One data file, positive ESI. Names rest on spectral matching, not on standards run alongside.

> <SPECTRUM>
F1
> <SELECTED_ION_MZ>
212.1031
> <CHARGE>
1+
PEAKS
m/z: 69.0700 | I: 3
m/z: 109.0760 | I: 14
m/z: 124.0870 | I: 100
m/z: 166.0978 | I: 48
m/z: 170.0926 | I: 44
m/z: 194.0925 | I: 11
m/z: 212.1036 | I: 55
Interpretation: Level 3: C9H13N3O3 | [M+H]+ | N-Acetyl-3-methylhistidine or isomer | CC(=O)NC(Cc1cncn1C)C(=O)O. (Carboxylic acids and derivatives). RT 6.8 min. CE 30.
Peak assignments: 109.0760 C6H9N2+; 124.0870 C6H10N3+; 166.0978 C8H12N3O+; 170.0926 C7H12N3O2+; 194.0925 C9H12N3O2+; 212.1036 precursor

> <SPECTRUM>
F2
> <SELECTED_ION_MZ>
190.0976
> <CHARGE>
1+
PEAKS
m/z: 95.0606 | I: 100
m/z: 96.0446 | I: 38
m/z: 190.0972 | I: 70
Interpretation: Composition C10H12N3O+; not identified further. Estimated probability 0.99. RT 6.9 min. CE 30.
Peak assignments: 95.0606 C5H7N2+; 96.0446 C5H6NO+; 190.0972 precursor

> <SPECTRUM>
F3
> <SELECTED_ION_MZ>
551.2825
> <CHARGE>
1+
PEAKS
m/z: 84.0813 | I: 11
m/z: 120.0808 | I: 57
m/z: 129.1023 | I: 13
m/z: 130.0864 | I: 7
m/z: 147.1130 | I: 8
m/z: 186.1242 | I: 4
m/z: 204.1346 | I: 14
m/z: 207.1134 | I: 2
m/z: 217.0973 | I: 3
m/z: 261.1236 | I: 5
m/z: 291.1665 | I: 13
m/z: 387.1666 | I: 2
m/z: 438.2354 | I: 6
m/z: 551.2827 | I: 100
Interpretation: Ion C25H39N6O8+, likely [M+H]+ of C25H38N6O8; structure open. Likely class: Polypeptides. Estimated probability 0.97. RT 6.7 min. CE 30.
Ranked candidates for C25H38N6O8 [M+H]+: 21% CC(=O)NC(C)C(=O)NC(Cc1ccccc1)C(=O)NC(CO)C(=O)NCC(=O)NC(CCCCN)C(=O)O (in silico); 79% something else
Peak assignments: 84.0813 C5H10N+; 120.0808 C8H10N+; 129.1023 C6H13N2O+; 130.0864 C6H12NO2+; 147.1130 C6H15N2O2+; 186.1242 C8H16N3O2+; 204.1346 C8H18N3O3+; 217.0973 C12H13N2O2+; 261.1236 C14H17N2O3+; 291.1665 C11H23N4O5+; 387.1666 C19H23N4O5+; 438.2354 C20H32N5O6+; 551.2827 precursor

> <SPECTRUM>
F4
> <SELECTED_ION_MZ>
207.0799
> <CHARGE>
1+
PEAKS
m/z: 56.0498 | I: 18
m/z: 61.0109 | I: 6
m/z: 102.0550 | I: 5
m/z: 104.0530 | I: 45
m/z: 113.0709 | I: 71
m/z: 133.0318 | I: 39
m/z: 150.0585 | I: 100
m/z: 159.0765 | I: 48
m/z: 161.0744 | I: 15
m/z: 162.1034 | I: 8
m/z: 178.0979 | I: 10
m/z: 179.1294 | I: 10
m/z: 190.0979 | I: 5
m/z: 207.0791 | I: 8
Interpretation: Glycyl-dl-methionine, C7H14N2O3S, [M+H]+, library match (level 2). SMILES C(=O)(O)C(CCSC)NC(=O)CN Isomers are not excluded. RT 6.7 min. CE 30.
Peak assignments: 56.0498 C3H6N+; 61.0109 C2H5S+; 102.0550 C4H8NO2+; 104.0530 C4H10NS+; 113.0709 C5H9N2O+; 133.0318 C5H9O2S+; 150.0585 C5H12NO2S+; 159.0765 C6H11N2O3+; 161.0744 C6H13N2OS+; 207.0791 precursor

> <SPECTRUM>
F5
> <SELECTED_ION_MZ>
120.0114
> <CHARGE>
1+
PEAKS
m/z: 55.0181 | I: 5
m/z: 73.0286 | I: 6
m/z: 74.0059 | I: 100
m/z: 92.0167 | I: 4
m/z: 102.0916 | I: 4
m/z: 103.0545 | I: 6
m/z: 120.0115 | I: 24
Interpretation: Composition C3H6NO2S+; not identified further. Likely class: Carboxylic acids and derivatives. May be an in-source fragment. Estimated probability 1.00. RT 6.9 min. CE 30.
Peak assignments: 55.0181 C3H3O+; 73.0286 C3H5O2+; 74.0059 C2H4NS+; 120.0115 precursor

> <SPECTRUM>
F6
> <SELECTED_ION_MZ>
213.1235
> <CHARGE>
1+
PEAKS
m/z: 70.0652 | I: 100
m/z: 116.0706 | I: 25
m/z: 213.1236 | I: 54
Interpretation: Composition C10H17N2O3+; not identified further. Likely class: Carboxylic acids and derivatives. Estimated probability 0.95. RT 6.8 min. CE 30.
Ranked candidates for C10H16N2O3 [M+H]+: 35% Pro-Pro, O=C(O)C1CCCN1C(=O)C1CCCN1; 65% something else
Peak assignments: 70.0652 C4H8N+; 116.0706 C5H10NO2+; 213.1236 precursor

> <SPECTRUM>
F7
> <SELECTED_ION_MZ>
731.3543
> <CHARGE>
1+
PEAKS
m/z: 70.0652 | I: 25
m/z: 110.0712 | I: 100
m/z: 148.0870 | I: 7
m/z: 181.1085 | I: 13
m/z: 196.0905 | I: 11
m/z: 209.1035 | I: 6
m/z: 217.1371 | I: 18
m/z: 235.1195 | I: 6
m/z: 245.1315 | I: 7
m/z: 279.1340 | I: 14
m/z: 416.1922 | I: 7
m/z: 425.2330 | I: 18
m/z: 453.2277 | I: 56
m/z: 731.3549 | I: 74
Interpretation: Ion C34H51N8O8S+, likely [M+H]+ of C34H50N8O8S; structure open. Estimated probability 0.97. RT 6.7 min. CE 30.
Peak assignments: 70.0652 C4H8N+; 110.0712 C5H8N3+; 148.0870 C8H10N3+; 181.1085 C8H13N4O+; 196.0905 C9H14N3S+; 209.1035 C9H13N4O2+; 217.1371 C10H21N2OS+; 235.1195 C11H15N4O2+; 731.3549 precursor

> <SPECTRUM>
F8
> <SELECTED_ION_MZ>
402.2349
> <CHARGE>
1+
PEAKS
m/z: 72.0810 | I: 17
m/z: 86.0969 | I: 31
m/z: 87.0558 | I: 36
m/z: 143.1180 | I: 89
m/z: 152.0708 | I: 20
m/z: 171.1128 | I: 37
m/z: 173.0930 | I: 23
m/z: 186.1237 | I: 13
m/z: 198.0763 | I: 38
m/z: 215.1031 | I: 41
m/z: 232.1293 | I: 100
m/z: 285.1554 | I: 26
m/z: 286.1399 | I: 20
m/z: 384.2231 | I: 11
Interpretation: Ion C17H32N5O6+, likely [M+H]+ of C17H31N5O6; structure open. Likely class: Polypeptides. Estimated probability 0.99. RT 6.6 min. CE 30.
Ranked candidates for C17H31N5O6 [M+H]+: 9% CCC(C)C(NC(=O)CN)C(=O)NC(CC(N)=O)C(=O)NC(C(=O)O)C(C)C (in silico); 5% CC(C)CC(NC(=O)CN)C(=O)NC(CC(N)=O)C(=O)NC(C(=O)O)C(C)C (in silico); 86% something else
Peak assignments: 72.0810 C4H10N+; 86.0969 C5H12N+; 87.0558 C3H7N2O+; 143.1180 C7H15N2O+; 152.0708 C8H10NO2+; 171.1128 C8H15N2O2+; 173.0930 C7H13N2O3+; 186.1237 C8H16N3O2+; 198.0763 C9H12NO4+; 215.1031 C9H15N2O4+; 232.1293 C9H18N3O4+; 285.1554 C12H21N4O4+; 286.1399 C12H20N3O5+

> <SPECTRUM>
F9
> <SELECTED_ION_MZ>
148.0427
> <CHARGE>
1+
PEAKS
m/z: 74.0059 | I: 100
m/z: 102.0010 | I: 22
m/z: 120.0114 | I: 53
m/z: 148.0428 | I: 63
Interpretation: Composition C5H10NO2S+; not identified further. Estimated probability 0.99. RT 6.8 min. CE 30.
Peak assignments: 74.0059 C2H4NS+; 102.0010 C3H4NOS+; 120.0114 C3H6NO2S+; 148.0428 precursor

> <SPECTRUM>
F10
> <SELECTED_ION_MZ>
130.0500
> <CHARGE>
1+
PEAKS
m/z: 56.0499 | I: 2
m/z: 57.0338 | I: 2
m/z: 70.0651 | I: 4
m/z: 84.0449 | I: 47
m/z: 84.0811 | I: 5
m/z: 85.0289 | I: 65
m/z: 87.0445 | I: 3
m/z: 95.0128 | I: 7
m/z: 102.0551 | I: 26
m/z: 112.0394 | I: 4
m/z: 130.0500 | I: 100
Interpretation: Composition C5H8NO3+; not identified further. May be an in-source fragment. Estimated probability 0.99. RT 6.7 min. CE 30.
Peak assignments: 84.0449 C4H6NO+; 85.0289 C4H5O2+; 87.0445 C4H7O2+; 95.0128 C5H3O2+; 102.0551 C4H8NO2+; 112.0394 C5H6NO2+; 130.0500 precursor

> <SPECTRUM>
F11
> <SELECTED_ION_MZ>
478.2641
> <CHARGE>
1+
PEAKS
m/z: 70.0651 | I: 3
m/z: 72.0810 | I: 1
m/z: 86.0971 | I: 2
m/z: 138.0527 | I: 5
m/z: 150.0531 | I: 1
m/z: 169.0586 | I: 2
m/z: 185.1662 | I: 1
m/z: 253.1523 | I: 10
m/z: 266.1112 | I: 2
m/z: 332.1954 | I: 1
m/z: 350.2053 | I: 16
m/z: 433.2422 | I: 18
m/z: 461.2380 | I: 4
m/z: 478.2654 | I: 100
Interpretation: Ion C21H37N5NaO6+, likely [M+Na]+ of C21H37N5O6; structure open. Estimated probability 0.99. RT 6.7 min. CE 30.
Peak assignments: 70.0651 C4H8N+; 72.0810 C4H10N+; 86.0971 C5H12N+; 138.0527 C5H9NNaO2+; 150.0531 C6H9NNaO2+; 169.0586 C5H10N2NaO3+; 253.1523 C11H22N2NaO3+; 266.1112 C10H17N3NaO4+; 332.1954 C16H27N3NaO3+; 350.2053 C16H29N3NaO4+; 433.2422 C20H34N4NaO5+; 461.2380 C21H34N4NaO6+; 478.2654 precursor

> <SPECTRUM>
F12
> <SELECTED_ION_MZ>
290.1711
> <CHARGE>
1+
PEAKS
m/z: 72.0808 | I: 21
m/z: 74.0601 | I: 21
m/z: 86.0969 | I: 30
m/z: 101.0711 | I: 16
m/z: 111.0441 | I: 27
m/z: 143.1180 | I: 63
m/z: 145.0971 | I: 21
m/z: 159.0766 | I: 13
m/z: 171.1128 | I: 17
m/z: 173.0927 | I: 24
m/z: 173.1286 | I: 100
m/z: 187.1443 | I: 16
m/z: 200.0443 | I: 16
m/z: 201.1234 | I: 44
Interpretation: Ion C12H24N3O5+, likely [M+H]+ of C12H23N3O5; structure open. Estimated probability 0.93. RT 6.6 min. CE 30.
Peak assignments: 72.0808 C4H10N+; 74.0601 C3H8NO+; 86.0969 C5H12N+; 101.0711 C4H9N2O+; 111.0441 C6H7O2+; 143.1180 C7H15N2O+; 145.0971 C6H13N2O2+; 159.0766 C6H11N2O3+; 171.1128 C8H15N2O2+; 173.0927 C7H13N2O3+; 173.1286 C8H17N2O2+; 187.1443 C9H19N2O2+; 201.1234 C9H17N2O3+

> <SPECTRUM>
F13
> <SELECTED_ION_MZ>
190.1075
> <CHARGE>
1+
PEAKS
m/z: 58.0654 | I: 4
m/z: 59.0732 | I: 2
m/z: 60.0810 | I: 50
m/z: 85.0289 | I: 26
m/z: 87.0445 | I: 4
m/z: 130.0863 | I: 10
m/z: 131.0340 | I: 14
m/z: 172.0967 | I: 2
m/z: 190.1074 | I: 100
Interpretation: Composition C8H16NO4+; not identified further. Estimated probability 1.00. RT 6.6 min. CE 30.
Peak assignments: 58.0654 C3H8N+; 60.0810 C3H10N+; 85.0289 C4H5O2+; 87.0445 C4H7O2+; 130.0863 C6H12NO2+; 131.0340 C5H7O4+; 172.0967 C8H14NO3+; 190.1074 precursor

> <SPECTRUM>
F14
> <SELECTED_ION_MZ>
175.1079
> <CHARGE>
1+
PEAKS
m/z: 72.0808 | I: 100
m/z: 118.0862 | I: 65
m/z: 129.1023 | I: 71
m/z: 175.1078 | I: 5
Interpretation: Neutral formula C7H14N2O3 ([M+H]+); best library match Gly-Val, SMILES CC(C)C(N=C(O)CN)C(=O)O. Could also be CC(CC(N)=O)NC(C)C(=O)O. RT 6.7 min. CE 30.
Peak assignments: 72.0808 C4H10N+; 118.0862 C5H12NO2+; 129.1023 C6H13N2O+; 175.1078 precursor

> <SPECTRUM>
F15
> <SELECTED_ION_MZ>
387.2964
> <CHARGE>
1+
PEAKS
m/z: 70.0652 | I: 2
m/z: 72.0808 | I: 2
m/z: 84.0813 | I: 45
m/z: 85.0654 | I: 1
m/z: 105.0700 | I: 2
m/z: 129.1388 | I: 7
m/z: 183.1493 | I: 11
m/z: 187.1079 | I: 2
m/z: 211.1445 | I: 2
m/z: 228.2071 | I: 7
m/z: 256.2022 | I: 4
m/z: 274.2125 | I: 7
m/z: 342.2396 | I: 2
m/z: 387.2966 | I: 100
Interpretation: Ion C19H39N4O4+, likely [M+H]+ of C19H38N4O4; structure open. Likely class: Carboxylic acids and derivatives. Estimated probability 0.97. RT 6.8 min. CE 30.
Peak assignments: 72.0808 C4H10N+; 84.0813 C5H10N+; 105.0700 C8H9+; 129.1388 C7H17N2+; 183.1493 C10H19N2O+; 187.1079 C8H15N2O3+; 211.1445 C11H19N2O2+; 228.2071 C12H26N3O+; 256.2022 C13H26N3O2+; 274.2125 C13H28N3O3+; 387.2966 precursor

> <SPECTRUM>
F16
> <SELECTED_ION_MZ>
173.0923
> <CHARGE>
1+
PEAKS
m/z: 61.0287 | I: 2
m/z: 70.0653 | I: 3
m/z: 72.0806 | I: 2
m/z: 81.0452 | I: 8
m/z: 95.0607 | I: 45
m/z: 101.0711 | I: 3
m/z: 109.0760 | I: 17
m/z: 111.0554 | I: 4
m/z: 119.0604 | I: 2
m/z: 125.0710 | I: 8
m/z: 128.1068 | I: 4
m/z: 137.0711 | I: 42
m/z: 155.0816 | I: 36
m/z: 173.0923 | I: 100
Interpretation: Composition C7H13N2O3+; not identified further. Estimated probability 1.00. RT 6.6 min. CE 30.
Peak assignments: 61.0287 C2H5O2+; 70.0653 C4H8N+; 72.0806 C4H10N+; 81.0452 C4H5N2+; 95.0607 C5H7N2+; 101.0711 C4H9N2O+; 109.0760 C6H9N2+; 111.0554 C5H7N2O+; 119.0604 C7H7N2+; 125.0710 C6H9N2O+; 137.0711 C7H9N2O+; 155.0816 C7H11N2O2+; 173.0923 precursor

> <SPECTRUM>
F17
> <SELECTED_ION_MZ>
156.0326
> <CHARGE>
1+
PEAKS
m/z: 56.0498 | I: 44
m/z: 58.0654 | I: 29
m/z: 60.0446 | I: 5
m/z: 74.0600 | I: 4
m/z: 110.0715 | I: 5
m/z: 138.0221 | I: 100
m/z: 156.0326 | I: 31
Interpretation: [M+H]+ of Cysteinolic acid (C3H9NO4S); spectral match. NC(CO)CS(=O)(=O)O Regioisomers cannot be ruled out by MS2. Belongs to Organic acids and derivatives > Organic sulfonic acids and derivatives. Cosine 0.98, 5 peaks. RT 6.6 min. CE 30.
Peak assignments: 56.0498 C3H6N+; 58.0654 C3H8N+; 60.0446 C2H6NO+; 74.0600 C3H8NO+; 138.0221 C3H8NO3S+; 156.0326 precursor

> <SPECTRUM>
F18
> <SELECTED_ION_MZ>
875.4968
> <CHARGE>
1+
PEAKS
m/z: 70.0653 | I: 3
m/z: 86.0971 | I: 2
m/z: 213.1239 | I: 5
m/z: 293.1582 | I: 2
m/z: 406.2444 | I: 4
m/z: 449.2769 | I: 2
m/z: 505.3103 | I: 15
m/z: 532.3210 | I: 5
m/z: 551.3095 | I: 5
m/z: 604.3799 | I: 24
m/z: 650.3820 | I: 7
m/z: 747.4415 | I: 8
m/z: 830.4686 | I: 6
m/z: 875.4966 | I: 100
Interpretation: Unknown. RT 6.7 min. CE 30.

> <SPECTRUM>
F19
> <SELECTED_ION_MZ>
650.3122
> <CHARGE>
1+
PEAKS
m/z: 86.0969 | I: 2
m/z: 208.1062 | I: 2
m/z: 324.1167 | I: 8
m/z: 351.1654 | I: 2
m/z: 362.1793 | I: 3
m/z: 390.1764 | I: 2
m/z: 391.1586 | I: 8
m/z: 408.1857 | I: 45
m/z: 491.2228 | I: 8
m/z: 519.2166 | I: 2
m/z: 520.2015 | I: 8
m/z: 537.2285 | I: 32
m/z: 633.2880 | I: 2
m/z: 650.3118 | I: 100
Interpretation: Ion C27H45N7NaO10+, likely [M+Na]+ of C27H45N7O10; structure open. Estimated probability 0.94. RT 6.6 min. CE 30.
Peak assignments: 86.0969 C5H12N+; 208.1062 C8H15N3NaO2+; 324.1167 C12H19N3NaO6+; 351.1654 C15H27O9+; 491.2228 C20H32N6NaO7+; 519.2166 C21H32N6NaO8+; 520.2015 C21H31N5NaO9+; 537.2285 C21H34N6NaO9+; 650.3118 precursor

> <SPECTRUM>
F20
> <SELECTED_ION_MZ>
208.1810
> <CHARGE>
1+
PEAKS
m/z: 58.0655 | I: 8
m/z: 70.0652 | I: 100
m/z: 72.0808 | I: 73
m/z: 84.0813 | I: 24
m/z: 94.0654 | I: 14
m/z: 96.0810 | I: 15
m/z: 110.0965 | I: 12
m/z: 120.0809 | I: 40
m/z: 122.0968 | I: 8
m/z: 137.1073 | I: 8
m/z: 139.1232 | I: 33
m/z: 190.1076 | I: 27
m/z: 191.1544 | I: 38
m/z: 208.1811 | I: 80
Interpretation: Composition C12H22N3+; not identified further. Estimated probability 0.99. RT 6.6 min. CE 30.
Peak assignments: 58.0655 C3H8N+; 70.0652 C4H8N+; 72.0808 C4H10N+; 84.0813 C5H10N+; 94.0654 C6H8N+; 96.0810 C6H10N+; 110.0965 C7H12N+; 120.0809 C8H10N+; 122.0968 C8H12N+; 137.1073 C8H13N2+; 139.1232 C8H15N2+; 191.1544 C12H19N2+; 208.1811 precursor

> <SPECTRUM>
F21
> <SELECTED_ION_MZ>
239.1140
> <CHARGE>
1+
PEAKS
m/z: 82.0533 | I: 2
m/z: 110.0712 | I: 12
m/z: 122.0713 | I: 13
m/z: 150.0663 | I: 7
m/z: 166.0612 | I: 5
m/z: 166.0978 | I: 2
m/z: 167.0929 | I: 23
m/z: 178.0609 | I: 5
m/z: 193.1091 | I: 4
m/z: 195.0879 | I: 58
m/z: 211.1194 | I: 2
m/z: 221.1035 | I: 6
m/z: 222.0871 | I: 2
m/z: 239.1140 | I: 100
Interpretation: Ion C10H15N4O3+, likely [M+H]+ of C10H14N4O3; structure open. Likely class: Carboxylic acids and derivatives. Estimated probability 0.89. RT 6.6 min. CE 30.
Ranked candidates for C10H14N4O3 [M+H]+: 16% CC(O)C1NC(=O)C(Cc2cnc[nH]2)NC1=O (in silico); 84% something else
Peak assignments: 110.0712 C5H8N3+; 122.0713 C6H8N3+; 150.0663 C7H8N3O+; 166.0612 C7H8N3O2+; 166.0978 C8H12N3O+; 167.0929 C7H11N4O+; 178.0609 C8H8N3O2+; 193.1091 C9H13N4O+; 195.0879 C8H11N4O2+; 211.1194 C9H15N4O2+; 221.1035 C10H13N4O2+; 239.1140 precursor

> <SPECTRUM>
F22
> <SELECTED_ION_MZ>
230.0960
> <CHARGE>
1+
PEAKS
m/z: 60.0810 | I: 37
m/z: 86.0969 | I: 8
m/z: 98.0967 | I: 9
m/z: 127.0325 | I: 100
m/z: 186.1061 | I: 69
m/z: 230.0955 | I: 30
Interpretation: Neutral formula C9H15N3O2S ([M+H]+); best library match Ergothioneine, SMILES S=c1[nH]cc(CC(C(=O)[O-])[N+](C)(C)C)[nH]1. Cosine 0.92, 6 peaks. RT 6.7 min. CE 30.
Peak assignments: 60.0810 C3H10N+ protonated trimethylamine; 127.0325 C5H7N2S+; 186.1061 C8H16N3S+; 230.0955 precursor

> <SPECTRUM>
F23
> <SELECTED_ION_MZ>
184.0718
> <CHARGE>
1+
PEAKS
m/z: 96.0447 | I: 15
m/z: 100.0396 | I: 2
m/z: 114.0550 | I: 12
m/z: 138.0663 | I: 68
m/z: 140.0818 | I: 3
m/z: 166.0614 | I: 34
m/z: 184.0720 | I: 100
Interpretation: Ion C7H10N3O3+, likely [M+H]+ of C7H9N3O3; structure open. Estimated probability 0.96. RT 6.7 min. CE 30.
Peak assignments: 96.0447 C5H6NO+; 114.0550 C5H8NO2+; 138.0663 C6H8N3O+; 140.0818 C6H10N3O+; 166.0614 C7H8N3O2+; 184.0720 precursor

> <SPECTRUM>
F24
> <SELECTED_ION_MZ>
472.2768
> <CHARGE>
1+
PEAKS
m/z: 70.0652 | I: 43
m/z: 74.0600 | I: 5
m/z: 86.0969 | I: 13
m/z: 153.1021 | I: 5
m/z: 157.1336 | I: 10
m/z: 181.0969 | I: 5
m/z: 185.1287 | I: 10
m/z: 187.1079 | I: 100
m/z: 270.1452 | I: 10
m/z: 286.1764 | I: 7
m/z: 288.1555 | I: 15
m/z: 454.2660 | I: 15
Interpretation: Ion C21H38N5O7+, likely [M+H]+ of C21H37N5O7; structure open. Likely class: Polypeptides. Estimated probability 0.99. RT 6.6 min. CE 30.
Peak assignments: 70.0652 C4H8N+; 74.0600 C3H8NO+; 86.0969 C5H12N+; 153.1021 C8H13N2O+; 157.1336 C8H17N2O+; 181.0969 C9H13N2O2+; 185.1287 C9H17N2O2+; 187.1079 C8H15N2O3+; 270.1452 C12H20N3O4+; 286.1764 C13H24N3O4+; 288.1555 C12H22N3O5+; 454.2660 C21H36N5O6+

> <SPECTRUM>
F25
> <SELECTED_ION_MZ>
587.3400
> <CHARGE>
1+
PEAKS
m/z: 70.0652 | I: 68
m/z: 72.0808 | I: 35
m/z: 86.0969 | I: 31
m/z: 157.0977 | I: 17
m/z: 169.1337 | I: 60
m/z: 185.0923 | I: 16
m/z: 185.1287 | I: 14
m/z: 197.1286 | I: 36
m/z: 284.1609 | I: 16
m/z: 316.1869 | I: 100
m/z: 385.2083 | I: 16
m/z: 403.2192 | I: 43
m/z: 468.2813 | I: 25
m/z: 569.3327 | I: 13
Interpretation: Ion C26H47N6O9+, likely [M+H]+ of C26H46N6O9; structure open. Likely class: Polypeptides. Estimated probability 0.99. RT 6.6 min. CE 30.
Peak assignments: 70.0652 C4H8N+; 72.0808 C4H10N+; 86.0969 C5H12N+; 157.0977 C7H13N2O2+; 169.1337 C9H17N2O+; 185.0923 C8H13N2O3+; 185.1287 C9H17N2O2+; 197.1286 C10H17N2O2+; 284.1609 C13H22N3O4+; 316.1869 C14H26N3O5+; 385.2083 C17H29N4O6+; 403.2192 C17H31N4O7+; 468.2813 C22H38N5O6+

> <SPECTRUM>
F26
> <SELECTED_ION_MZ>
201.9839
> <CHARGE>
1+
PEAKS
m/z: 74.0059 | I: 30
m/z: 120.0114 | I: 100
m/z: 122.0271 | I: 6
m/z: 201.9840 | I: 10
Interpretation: C3H7NO5S2, seen as [M+H]+. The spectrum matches Cysteine-S-sulfate, NC(CSS(=O)(=O)O)C(=O)O (MSI level 2). Regioisomers cannot be ruled out by MS2. Compound class: Organic acids and derivatives > Carboxylic acids and derivatives. RT 6.8 min. CE 30.
Peak assignments: 74.0059 C2H4NS+; 120.0114 C3H6NO2S+; 122.0271 C3H8NO2S+; 201.9840 precursor

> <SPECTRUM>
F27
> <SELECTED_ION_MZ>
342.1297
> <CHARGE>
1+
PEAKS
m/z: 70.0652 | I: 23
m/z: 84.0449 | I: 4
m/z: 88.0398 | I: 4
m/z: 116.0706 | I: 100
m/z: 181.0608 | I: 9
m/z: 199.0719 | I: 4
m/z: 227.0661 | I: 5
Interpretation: Ion C14H20N3O7+, likely [M+H]+ of C14H19N3O7; structure open. Estimated probability 0.91. RT 6.9 min. CE 30.
Ranked candidates: 21% O=C(O)CC(NC(=O)C1CCC(=O)N1)C(=O)N1CCCC1C(=O)O as [M+H]+ (in silico); 3% Glu-Asp-Pro, NC(CCC(=O)O)C(=O)NC(CC(=O)O)C(=O)N1CCCC1C(=O)O as [M+H-H2O]+; 76% something else
Peak assignments: 70.0652 C4H8N+; 84.0449 C4H6NO+; 88.0398 C3H6NO2+; 116.0706 C5H10NO2+; 181.0608 C8H9N2O3+; 199.0719 C8H11N2O4+; 227.0661 C9H11N2O5+

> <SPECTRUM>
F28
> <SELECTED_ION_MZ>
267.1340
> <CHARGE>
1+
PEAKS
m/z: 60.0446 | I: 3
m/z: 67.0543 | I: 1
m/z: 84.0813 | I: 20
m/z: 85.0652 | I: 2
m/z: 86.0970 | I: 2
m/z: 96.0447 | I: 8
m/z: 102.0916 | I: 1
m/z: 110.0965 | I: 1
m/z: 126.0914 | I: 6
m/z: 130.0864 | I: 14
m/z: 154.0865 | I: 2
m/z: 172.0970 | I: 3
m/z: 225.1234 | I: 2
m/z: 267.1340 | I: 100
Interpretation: Ion C13H19N2O4+, likely [M+H]+ of C13H18N2O4; structure open. Likely class: Carboxylic acids and derivatives. Estimated probability 0.73. RT 6.6 min. CE 30.
Ranked candidates for C13H18N2O4 [M+H]+: 12% CC(=O)NC(CCCCn1ccc(=O)cc1)C(=O)O (in silico); 3% CC(=O)NC(CCCC[n+]1cccc(O)c1)C(=O)[O-] (in silico); 85% something else
Peak assignments: 60.0446 C2H6NO+; 67.0543 C5H7+; 84.0813 C5H10N+; 85.0652 C5H9O+; 86.0970 C5H12N+; 96.0447 C5H6NO+; 102.0916 C5H12NO+; 110.0965 C7H12N+; 126.0914 C7H12NO+; 130.0864 C6H12NO2+; 154.0865 C8H12NO2+; 172.0970 C8H14NO3+; 225.1234 C11H17N2O3+; 267.1340 precursor

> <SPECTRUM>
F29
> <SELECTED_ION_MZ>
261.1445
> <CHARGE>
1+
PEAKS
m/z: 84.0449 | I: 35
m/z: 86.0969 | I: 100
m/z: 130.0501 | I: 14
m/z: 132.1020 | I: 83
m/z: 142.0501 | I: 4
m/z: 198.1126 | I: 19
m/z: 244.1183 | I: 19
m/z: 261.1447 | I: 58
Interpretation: Neutral formula C11H20N2O5 ([M+H]+); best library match gamma-Glutamylleucine, SMILES CC(C)CC(N=C(O)CCC(N)C(=O)O)C(=O)O. Regioisomers cannot be ruled out by MS2. RT 6.8 min. CE 30.
Peak assignments: 84.0449 C4H6NO+; 86.0969 C5H12N+; 130.0501 C5H8NO3+; 132.1020 C6H14NO2+; 142.0501 C6H8NO3+; 198.1126 C10H16NO3+; 244.1183 C11H18NO5+; 261.1447 precursor

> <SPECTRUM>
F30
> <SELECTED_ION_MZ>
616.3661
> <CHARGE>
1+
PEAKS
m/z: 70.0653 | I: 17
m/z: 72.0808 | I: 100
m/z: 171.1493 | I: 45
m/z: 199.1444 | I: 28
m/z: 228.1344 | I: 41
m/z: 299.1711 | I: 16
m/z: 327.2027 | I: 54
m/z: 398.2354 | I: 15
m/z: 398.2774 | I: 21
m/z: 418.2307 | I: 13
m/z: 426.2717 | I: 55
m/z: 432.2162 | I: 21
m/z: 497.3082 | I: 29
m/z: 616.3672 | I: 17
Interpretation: Ion C27H50N7O9+, likely [M+H]+ of C27H49N7O9; structure open. Estimated probability 0.94. RT 6.7 min. CE 30.
Ranked candidates for C27H49N7O9 [M+H]+: 11% CC(NC(=O)C(NC(=O)CNC(=O)C(C)NC(=O)C(NC(=O)C(N)C(C)C)C(C)C)C(C)C)C(=O)NC(C(=O)O)C(C)O (in silico); 89% something else
Peak assignments: 70.0653 C4H8N+; 72.0808 C4H10N+; 171.1493 C9H19N2O+; 199.1444 C10H19N2O2+; 228.1344 C10H18N3O3+; 327.2027 C15H27N4O4+; 398.2354 C13H32N7O7+; 398.2774 C19H36N5O4+; 418.2307 C17H32N5O7+; 426.2717 C20H36N5O5+; 497.3082 C23H41N6O6+; 616.3672 precursor

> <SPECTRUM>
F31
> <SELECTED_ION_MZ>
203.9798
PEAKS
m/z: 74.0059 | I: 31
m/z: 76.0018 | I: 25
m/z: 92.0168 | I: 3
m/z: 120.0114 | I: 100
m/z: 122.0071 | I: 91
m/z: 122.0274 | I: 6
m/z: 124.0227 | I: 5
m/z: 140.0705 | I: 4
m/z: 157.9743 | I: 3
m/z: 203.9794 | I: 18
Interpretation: Unknown. RT 6.8 min. CE 30.

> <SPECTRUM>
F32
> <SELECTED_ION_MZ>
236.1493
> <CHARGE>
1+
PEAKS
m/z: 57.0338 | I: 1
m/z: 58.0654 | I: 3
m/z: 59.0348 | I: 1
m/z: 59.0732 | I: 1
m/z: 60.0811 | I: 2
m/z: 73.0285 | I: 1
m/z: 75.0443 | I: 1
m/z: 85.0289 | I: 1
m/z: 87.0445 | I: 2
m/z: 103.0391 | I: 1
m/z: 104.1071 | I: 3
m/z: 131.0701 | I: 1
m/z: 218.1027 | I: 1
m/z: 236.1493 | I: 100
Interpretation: Composition C10H22NO5+; not identified further. Likely class: Organonitrogen compounds. Estimated probability 0.99. RT 6.8 min. CE 30.
Peak assignments: 57.0338 C3H5O+; 58.0654 C3H8N+; 60.0811 C3H10N+; 73.0285 C3H5O2+; 75.0443 C3H7O2+; 85.0289 C4H5O2+; 87.0445 C4H7O2+; 103.0391 C4H7O3+; 104.1071 C5H14NO+; 131.0701 C6H11O3+; 236.1493 precursor

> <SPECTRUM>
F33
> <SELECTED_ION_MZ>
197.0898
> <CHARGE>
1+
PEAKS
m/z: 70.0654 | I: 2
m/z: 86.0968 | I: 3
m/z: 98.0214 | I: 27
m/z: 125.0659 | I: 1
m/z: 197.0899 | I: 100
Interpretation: Composition C7H14N2NaO3+; not identified further. Estimated probability 0.98. RT 6.7 min. CE 30.
Peak assignments: 70.0654 C4H8N+; 86.0968 C5H12N+; 98.0214 C2H5NNaO2+; 197.0899 precursor

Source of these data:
Acquired on: Thermo Q Exactive HF hybrid Orbitrap
Preparation in this study: Intestinal content lysed in acetonitrile/methanol/ammonium bicarbonate, protein precipitated with methanol, MTBE liquid-liquid extraction, hydrophilic phase analysed by HILIC ( XBridge BEH Amide) on Q Exactive HF, positive mode.
Study design: Mice of the genetically resistant CBA/J strain were switched for two days to a free L-amino acid diet, a casein diet or vivarium chow, without infection. Small intestinal content metabolomics asks how dietary amino acids change the gut metabolome that supports Salmonella Typhimurium colonization.
Run type: pooled QC
Sample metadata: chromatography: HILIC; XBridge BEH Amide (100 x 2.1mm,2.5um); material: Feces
Project: Short-term alterations in dietary amino acids override host genetic susceptibility and reveal mechanisms of Salmonella Typhimurium small intestine colonization
